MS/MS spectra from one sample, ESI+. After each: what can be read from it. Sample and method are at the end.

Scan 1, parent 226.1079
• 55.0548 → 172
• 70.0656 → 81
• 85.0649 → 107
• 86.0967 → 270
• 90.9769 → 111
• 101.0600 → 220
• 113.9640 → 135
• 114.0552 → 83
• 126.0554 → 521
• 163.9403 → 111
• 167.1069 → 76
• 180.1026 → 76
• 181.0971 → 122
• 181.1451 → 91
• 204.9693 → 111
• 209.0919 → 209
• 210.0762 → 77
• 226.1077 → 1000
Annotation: The ion is C11H16NO4+. Estimated probability 0.98. RT = 88 s.
Assigned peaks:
226.1077 precursor
210.0762 C10H12NO4+ (loss of CH4)
180.1026 C10H14NO2+ (loss of CH2O2)
167.1069 C10H15O2+ (loss of CHNO2)
126.0554 C6H8NO2+
114.0552 C5H8NO2+
101.0600 C5H9O2+
86.0967 C5H12N+
85.0649 C5H9O+
70.0656 C4H8N+
55.0548 C4H7+

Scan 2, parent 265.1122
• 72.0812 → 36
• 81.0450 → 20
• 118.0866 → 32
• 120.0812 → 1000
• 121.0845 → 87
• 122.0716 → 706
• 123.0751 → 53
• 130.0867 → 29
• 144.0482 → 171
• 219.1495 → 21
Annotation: The ion is C12H17N4OS+. Estimated probability 1.00. RT = 95 s.
Assigned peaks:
144.0482 C6H10NOS+
122.0716 C6H8N3+
120.0812 C8H10N+

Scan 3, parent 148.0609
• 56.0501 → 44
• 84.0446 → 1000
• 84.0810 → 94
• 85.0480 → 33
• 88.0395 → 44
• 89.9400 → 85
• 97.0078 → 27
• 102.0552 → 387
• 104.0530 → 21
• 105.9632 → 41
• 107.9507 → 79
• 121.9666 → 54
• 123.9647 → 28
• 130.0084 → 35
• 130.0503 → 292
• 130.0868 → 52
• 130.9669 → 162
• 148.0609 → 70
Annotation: C5H9NO4, seen as [M+H]+; assigned to glutamic acid, NC(CCC(=O)O)C(=O)O. Likely class: Carboxylic acids and derivatives. Estimated probability 0.91. RT = 96 s.
Assigned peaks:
148.0609 precursor
130.0503 C5H8NO3+ (loss of H2O)
102.0552 C4H8NO2+ (loss of CH2O2)
88.0395 C3H6NO2+ (loss of C2H4O2)
84.0446 C4H6NO+ (loss of CH2O2 + H2O)
56.0501 C3H6N+ (loss of C2H4O4)
Chance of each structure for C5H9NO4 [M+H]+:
0.91 glutamic acid, NC(CCC(=O)O)C(=O)O
0.09 none of these

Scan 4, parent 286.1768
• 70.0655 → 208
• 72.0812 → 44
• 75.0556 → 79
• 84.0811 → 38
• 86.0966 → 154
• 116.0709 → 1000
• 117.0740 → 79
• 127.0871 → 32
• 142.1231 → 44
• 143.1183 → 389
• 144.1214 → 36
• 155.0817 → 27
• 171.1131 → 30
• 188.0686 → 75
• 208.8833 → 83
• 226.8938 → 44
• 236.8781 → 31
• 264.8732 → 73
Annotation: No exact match. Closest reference: Valylproline, CC(C)C(N)C(=O)N1CCCC1C(=O)O ([M+H]+ 215.1390), shifted by +71.0371 (+C3H5NO). That gives C13H23N3O4 ([M+H]+). The formula is firmer than the structure. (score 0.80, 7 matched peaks). RT = 101 s.
Assigned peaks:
155.0817 C7H11N2O2+
143.1183 C7H15N2O+
127.0871 C6H11N2O+
116.0709 C5H10NO2+
86.0966 C5H12N+
84.0811 C5H10N+
72.0812 C4H10N+
70.0655 C4H8N+

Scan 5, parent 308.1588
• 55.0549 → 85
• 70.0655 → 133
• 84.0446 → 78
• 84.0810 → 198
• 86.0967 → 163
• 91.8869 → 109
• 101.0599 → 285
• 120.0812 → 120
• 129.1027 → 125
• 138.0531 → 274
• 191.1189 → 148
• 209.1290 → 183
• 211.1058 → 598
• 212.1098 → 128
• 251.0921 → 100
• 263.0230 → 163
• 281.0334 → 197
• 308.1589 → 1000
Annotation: C13H23N3NaO4+; most likely C13H23N3O4 as [M+Na]+. No structure assigned. This ion alone may not settle the call. Estimated probability 0.91. RT = 104 s.
Assigned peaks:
308.1589 precursor
211.1058 C8H16N2NaO3+ (loss of C5H7NO)
209.1290 C11H17N2O2+ (loss of C2H6NNaO2)
191.1189 C11H15N2O+
138.0531 C5H9NNaO2+
129.1027 C6H13N2O+
120.0812 C8H10N+
101.0599 C5H9O2+
86.0967 C5H12N+
84.0810 C5H10N+
84.0446 C4H6NO+
70.0655 C4H8N+
55.0549 C4H7+

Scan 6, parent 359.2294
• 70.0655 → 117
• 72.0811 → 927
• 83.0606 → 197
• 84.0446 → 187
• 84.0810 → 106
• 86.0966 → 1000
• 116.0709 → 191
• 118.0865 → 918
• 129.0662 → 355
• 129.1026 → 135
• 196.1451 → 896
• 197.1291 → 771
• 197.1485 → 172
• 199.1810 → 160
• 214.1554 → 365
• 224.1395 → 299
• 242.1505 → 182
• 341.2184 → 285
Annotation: C16H31N4O5+; most likely C16H30N4O5 as [M+H]+. No structure assigned. Estimated probability 1.00. RT = 110 s.
Assigned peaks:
341.2184 C16H29N4O4+ (loss of H2O)
242.1505 C11H20N3O3+
224.1395 C11H18N3O2+
214.1554 C10H20N3O2+
199.1810 C11H23N2O+
197.1291 C10H17N2O2+
196.1451 C10H18N3O+
129.1026 C6H13N2O+
129.0662 C5H9N2O2+
118.0865 C5H12NO2+
116.0709 C5H10NO2+
86.0966 C5H12N+
84.0810 C5H10N+
84.0446 C4H6NO+
83.0606 C4H7N2+
72.0811 C4H10N+
70.0655 C4H8N+
Chance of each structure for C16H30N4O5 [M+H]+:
0.12 Gln-Leu-Val, CC(C)CC(NC(=O)C(N)CCC(N)=O)C(=O)NC(C(=O)O)C(C)C
0.08 Gln-Ile-Val, CCC(C)C(NC(=O)C(N)CCC(N)=O)C(=O)NC(C(=O)O)C(C)C
0.80 none of these

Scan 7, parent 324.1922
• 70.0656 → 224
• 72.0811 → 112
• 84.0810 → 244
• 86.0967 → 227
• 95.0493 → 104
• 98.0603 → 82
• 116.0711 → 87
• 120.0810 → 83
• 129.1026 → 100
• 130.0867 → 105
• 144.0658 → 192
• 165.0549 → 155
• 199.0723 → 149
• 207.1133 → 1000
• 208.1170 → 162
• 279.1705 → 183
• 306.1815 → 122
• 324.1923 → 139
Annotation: Best ion formula, uncertain: C16H26N3O4+. Estimated probability 0.69. RT = 115 s.
Assigned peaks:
324.1923 precursor
306.1815 C16H24N3O3+ (loss of H2O)
279.1705 C15H23N2O3+ (loss of CH3NO)
207.1133 C11H15N2O2+
199.0723 C8H11N2O4+
165.0549 C9H9O3+
144.0658 C6H10NO3+
130.0867 C6H12NO2+
129.1026 C6H13N2O+
120.0810 C8H10N+
116.0711 C5H10NO2+
98.0603 C5H8NO+
95.0493 C6H7O+
86.0967 C5H12N+
84.0810 C5H10N+
72.0811 C4H10N+
70.0656 C4H8N+

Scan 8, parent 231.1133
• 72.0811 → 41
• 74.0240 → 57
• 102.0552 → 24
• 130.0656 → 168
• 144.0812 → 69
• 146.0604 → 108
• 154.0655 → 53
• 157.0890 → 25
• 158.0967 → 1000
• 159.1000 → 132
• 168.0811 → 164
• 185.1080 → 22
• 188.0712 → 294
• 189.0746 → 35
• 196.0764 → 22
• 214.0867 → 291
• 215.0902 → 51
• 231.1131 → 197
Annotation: C13H14N2O2, seen as [M+H]+. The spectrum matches Tetrahydroharman-3-carboxylic acid, CC1NC(C(=O)O)Cc2c1[nH]c1ccccc21 (MSI level 2). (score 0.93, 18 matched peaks). RT = 127 s.
Assigned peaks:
231.1131 precursor
214.0867 C13H12NO2+ (loss of NH3)
196.0764 C13H10NO+ (loss of H2O + NH3)
188.0712 C11H10NO2+ (loss of C2H5N)
185.1080 C12H13N2+ (loss of CH2O2)
168.0811 C12H10N+ (loss of CH5NO2)
158.0967 C11H12N+ (loss of C2H3NO2)
154.0655 C11H8N+ (loss of C2H7NO2)
146.0604 C9H8NO+ (loss of C4H7NO)
144.0812 C10H10N+ (loss of C3H5NO2)
130.0656 C9H8N+ indolylmethyl (quinolinium)
102.0552 C4H8NO2+
74.0240 C2H4NO2+

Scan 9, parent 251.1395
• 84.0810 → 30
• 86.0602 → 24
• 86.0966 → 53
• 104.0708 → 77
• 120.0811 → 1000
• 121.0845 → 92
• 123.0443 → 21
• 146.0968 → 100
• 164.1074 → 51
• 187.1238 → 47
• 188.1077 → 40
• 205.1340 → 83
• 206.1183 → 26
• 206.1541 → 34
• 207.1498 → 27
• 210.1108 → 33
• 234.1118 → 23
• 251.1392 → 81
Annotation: C13H19N2O3+; most likely C13H18N2O3 as [M+H]+. No structure assigned. Likely class: Carboxylic acids and derivatives. Estimated probability 0.93. RT = 133 s.
Assigned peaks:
251.1392 precursor
205.1340 C12H17N2O+ (loss of CH2O2)
188.1077 C12H14NO+ (loss of CH5NO2)
187.1238 C12H15N2+ (loss of CH2O2 + H2O)
164.1074 C10H14NO+ (loss of C3H5NO2)
146.0968 C10H12N+
120.0811 C8H10N+
104.0708 C4H10NO2+
86.0966 C5H12N+

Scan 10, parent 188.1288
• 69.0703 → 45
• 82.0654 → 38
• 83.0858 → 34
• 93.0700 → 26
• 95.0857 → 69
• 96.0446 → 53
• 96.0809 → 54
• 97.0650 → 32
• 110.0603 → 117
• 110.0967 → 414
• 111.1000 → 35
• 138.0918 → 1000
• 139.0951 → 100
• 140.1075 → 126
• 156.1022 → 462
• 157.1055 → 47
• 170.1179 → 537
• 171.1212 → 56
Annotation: C9H18NO3+; most likely C9H17NO3 as [M+H]+. No structure assigned. Estimated probability 0.99. RT = 134 s.
Assigned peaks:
170.1179 C9H16NO2+ (loss of H2O)
156.1022 C8H14NO2+ (loss of CH4O)
140.1075 C8H14NO+ (loss of CH4O2)
138.0918 C8H12NO+ (loss of CH6O2)
110.0967 C7H12N+ (loss of C2H6O3)
110.0603 C6H8NO+ (loss of C3H10O2)
96.0809 C6H10N+ (loss of C3H8O3)
96.0446 C5H6NO+ (loss of C4H12O2)
95.0857 C7H11+ (loss of C2H7NO3)
69.0703 C5H9+

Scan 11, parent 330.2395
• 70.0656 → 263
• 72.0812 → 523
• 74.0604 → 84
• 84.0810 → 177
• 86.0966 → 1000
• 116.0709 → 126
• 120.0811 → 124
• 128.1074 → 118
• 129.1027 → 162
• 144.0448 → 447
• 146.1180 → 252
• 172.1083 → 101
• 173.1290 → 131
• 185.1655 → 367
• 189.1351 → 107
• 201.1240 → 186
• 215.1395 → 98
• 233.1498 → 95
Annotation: C16H32N3O4+; most likely C16H31N3O4 as [M+H]+. No structure assigned. Estimated probability 0.95. RT = 139 s.
Assigned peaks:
233.1498 C10H21N2O4+ (loss of C6H11N)
215.1395 C10H19N2O3+
201.1240 C9H17N2O3+
185.1655 C10H21N2O+
173.1290 C8H17N2O2+
172.1083 C7H14N3O2+
146.1180 C7H16NO2+
144.0448 C9H6NO+
129.1027 C6H13N2O+
128.1074 C7H14NO+
120.0811 C8H10N+
116.0709 C5H10NO2+
86.0966 C5H12N+
84.0810 C5H10N+
74.0604 C3H8NO+
72.0812 C4H10N+
70.0656 C4H8N+

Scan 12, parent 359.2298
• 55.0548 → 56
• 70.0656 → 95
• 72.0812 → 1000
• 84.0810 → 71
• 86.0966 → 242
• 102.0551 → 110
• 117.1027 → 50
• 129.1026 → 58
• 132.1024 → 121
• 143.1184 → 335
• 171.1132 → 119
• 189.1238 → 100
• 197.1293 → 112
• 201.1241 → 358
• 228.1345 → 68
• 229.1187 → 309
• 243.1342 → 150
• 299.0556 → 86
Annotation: C16H31N4O5+; most likely C16H30N4O5 as [M+H]+. No structure assigned. Estimated probability 0.95. RT = 139 s.
Assigned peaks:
243.1342 C11H19N2O4+
229.1187 C10H17N2O4+
228.1345 C10H18N3O3+
201.1241 C9H17N2O3+
197.1293 C10H17N2O2+
189.1238 C8H17N2O3+
171.1132 C8H15N2O2+
143.1184 C7H15N2O+
132.1024 C6H14NO2+
129.1026 C6H13N2O+
117.1027 C5H13N2O+
102.0551 C4H8NO2+
86.0966 C5H12N+
84.0810 C5H10N+
72.0812 C4H10N+
70.0656 C4H8N+
55.0548 C4H7+

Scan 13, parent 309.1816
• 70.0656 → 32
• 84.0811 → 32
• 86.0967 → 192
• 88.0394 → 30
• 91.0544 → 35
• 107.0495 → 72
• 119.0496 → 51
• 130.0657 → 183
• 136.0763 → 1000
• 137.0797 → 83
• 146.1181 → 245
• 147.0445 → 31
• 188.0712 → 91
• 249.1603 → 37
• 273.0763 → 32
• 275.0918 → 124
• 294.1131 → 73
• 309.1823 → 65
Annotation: C16H25N2O4+; most likely C16H24N2O4 as [M+H]+. No structure assigned. Estimated probability 0.97. RT = 165 s.
Assigned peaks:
309.1823 precursor
146.1181 C7H16NO2+
136.0763 C8H10NO+
130.0657 C9H8N+
119.0496 C8H7O+
107.0495 C7H7O+
86.0967 C5H12N+
Chance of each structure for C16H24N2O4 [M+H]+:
0.07 COC(=O)C(CC(C)C)NC(=O)C(N)Cc1ccc(O)cc1 (in silico)
0.04 CCC(C)C(NC(=O)C(N)Cc1ccc(O)cc1)C(=O)OC (in silico)
0.89 none of these

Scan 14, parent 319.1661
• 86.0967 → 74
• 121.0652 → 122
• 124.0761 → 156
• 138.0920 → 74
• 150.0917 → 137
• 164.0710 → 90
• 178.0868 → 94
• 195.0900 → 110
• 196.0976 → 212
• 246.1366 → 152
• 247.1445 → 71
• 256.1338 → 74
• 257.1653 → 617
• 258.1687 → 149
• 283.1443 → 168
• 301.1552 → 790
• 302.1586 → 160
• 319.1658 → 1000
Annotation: C17H23N2O4+; most likely C17H22N2O4 as [M+H]+. No structure assigned. Estimated probability 0.91. RT = 173 s.
Assigned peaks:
319.1658 precursor
301.1552 C17H21N2O3+ (loss of H2O)
283.1443 C17H19N2O2+ (loss of 2 H2O)
257.1653 C16H21N2O+ (loss of CH2O3)
256.1338 C16H18NO2+ (loss of CH5NO2)
247.1445 C14H19N2O2+ (loss of C3H4O2)
246.1366 C14H18N2O2+•
196.0976 C10H14NO3+
195.0900 C10H13NO3+•
178.0868 C10H12NO2+
164.0710 C9H10NO2+
150.0917 C9H12NO+
138.0920 C8H12NO+
124.0761 C7H10NO+
121.0652 C8H9O+
86.0967 C5H12N+

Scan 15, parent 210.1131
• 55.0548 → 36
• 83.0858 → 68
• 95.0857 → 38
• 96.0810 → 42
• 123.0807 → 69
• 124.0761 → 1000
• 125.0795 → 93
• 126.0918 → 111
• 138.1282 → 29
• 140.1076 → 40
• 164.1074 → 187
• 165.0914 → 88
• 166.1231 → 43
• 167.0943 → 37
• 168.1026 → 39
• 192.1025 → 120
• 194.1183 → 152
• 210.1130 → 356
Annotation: The ion is C11H16NO3+. Estimated probability 0.99. RT = 175 s.
Assigned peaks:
210.1130 precursor
192.1025 C11H14NO2+ (loss of H2O)
166.1231 C10H16NO+ (loss of CO2)
165.0914 C10H13O2+ (loss of CH3NO)
164.1074 C10H14NO+ (loss of CH2O2)
140.1076 C8H14NO+ (loss of C3H2O2)
126.0918 C7H12NO+ (loss of C4H4O2)
124.0761 C7H10NO+ (loss of C4H6O2)
123.0807 C8H11O+ (loss of C3H5NO2)
96.0810 C6H10N+
83.0858 C6H11+

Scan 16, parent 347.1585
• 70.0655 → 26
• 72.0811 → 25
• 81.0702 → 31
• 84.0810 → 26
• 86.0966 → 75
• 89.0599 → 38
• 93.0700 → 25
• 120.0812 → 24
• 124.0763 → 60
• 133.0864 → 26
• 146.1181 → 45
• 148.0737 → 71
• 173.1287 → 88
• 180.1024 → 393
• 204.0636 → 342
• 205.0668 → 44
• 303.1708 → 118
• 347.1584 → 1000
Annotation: The ion is C16H24N2NaO5+. This ion alone may not settle the call. Estimated probability 0.91. RT = 176 s.
Assigned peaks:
347.1584 precursor
204.0636 C9H11NNaO3+
180.1024 C10H14NO2+
173.1287 C8H17N2O2+
148.0737 C7H11NNaO+
146.1181 C7H16NO2+
133.0864 C6H13O3+
124.0763 C7H10NO+
120.0812 C8H10N+
93.0700 C7H9+
89.0599 C4H9O2+
86.0966 C5H12N+
84.0810 C5H10N+
81.0702 C6H9+
72.0811 C4H10N+
70.0655 C4H8N+

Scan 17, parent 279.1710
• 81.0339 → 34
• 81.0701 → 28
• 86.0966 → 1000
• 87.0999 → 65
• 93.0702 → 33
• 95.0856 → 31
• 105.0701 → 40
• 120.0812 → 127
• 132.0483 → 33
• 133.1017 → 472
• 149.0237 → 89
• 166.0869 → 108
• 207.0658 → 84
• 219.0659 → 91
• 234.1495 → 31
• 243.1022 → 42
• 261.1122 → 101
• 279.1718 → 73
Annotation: C15H23N2O3+; most likely C15H22N2O3 as [M+H]+. No structure assigned. Estimated probability 0.94. RT = 181 s.
Assigned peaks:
279.1718 precursor
166.0869 C9H12NO2+
149.0237 C8H5O3+
133.1017 C10H13+
120.0812 C8H10N+
105.0701 C8H9+
86.0966 C5H12N+
Chance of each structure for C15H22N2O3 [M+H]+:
0.17 H-Leu-Phe-OH, CC(C)CC(N)C(=O)NC(Cc1ccccc1)C(=O)O
0.13 H-Ile-Phe, CCC(C)C(N)C(=O)NC(Cc1ccccc1)C(=O)O
0.70 none of these

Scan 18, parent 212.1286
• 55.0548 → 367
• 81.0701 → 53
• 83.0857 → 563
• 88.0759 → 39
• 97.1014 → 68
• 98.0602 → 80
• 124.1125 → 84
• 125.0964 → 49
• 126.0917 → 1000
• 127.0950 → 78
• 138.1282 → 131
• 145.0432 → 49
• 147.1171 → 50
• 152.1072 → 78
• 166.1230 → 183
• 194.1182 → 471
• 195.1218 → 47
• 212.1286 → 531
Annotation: The ion is C11H18NO3+. Estimated probability 1.00. RT = 187 s.
Assigned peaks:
212.1286 precursor
194.1182 C11H16NO2+ (loss of H2O)
166.1230 C10H16NO+ (loss of CH2O2)
152.1072 C9H14NO+ (loss of C2H4O2)
138.1282 C9H16N+ (loss of C2H2O3)
126.0917 C7H12NO+ (loss of C4H6O2)
125.0964 C8H13O+ (loss of C3H5NO2)
124.1125 C8H14N+ (loss of C3H4O3)
98.0602 C5H8NO+
97.1014 C7H13+
83.0857 C6H11+
81.0701 C6H9+
55.0548 C4H7+

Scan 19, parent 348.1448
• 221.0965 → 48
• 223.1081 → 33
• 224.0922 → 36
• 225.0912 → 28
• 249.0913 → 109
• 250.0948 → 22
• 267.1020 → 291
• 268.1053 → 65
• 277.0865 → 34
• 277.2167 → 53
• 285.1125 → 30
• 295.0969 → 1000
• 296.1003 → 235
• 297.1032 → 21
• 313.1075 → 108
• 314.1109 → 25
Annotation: C18H22NO6+; most likely C18H18O6 as [M+NH4]+. No structure assigned. Estimated probability 0.99. RT = 191 s.
Assigned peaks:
313.1075 C18H17O5+ (loss of H2O + NH3)
295.0969 C18H15O4+ (loss of 2 H2O + NH3)
267.1020 C17H15O3+ (loss of CH7NO3)
249.0913 C17H13O2+ (loss of CH9NO4)
221.0965 C16H13O+
Chance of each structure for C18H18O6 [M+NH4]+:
0.21 O=C(O)CCc1ccc(O)c(-c2cc(CCC(=O)O)ccc2O)c1
0.05 2,2-bis(3-hydroxyphenyl)hexanedioic acid, O=C(O)CCCC(C(=O)O)(c1cccc(O)c1)c1cccc(O)c1
0.74 none of these

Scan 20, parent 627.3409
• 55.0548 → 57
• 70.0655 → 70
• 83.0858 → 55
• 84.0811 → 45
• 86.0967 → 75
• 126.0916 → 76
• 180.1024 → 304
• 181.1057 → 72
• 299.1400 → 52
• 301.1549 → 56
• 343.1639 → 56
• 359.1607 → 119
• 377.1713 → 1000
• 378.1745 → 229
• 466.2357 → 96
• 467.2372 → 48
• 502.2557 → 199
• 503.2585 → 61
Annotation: C33H47N4O8+; most likely C33H46N4O8 as [M+H]+. No structure assigned. Estimated probability 0.96. RT = 200 s.
Assigned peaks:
502.2557 C26H36N3O7+
466.2357 C26H32N3O5+
377.1713 C19H25N2O6+
359.1607 C19H23N2O5+
301.1549 C17H21N2O3+
299.1400 C17H19N2O3+
180.1024 C10H14NO2+
126.0916 C7H12NO+
86.0967 C5H12N+
84.0811 C5H10N+
83.0858 C6H11+
70.0655 C4H8N+
55.0548 C4H7+

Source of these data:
Sample origin: Homo sapiens
Instrument: Q Exactive
This injection: material form: aqueous; method: Q Exactive, C18 reverse phase, positive mode; treatment: omnivore diet; extract: methanol-water (1:1); material: feces
Dataset: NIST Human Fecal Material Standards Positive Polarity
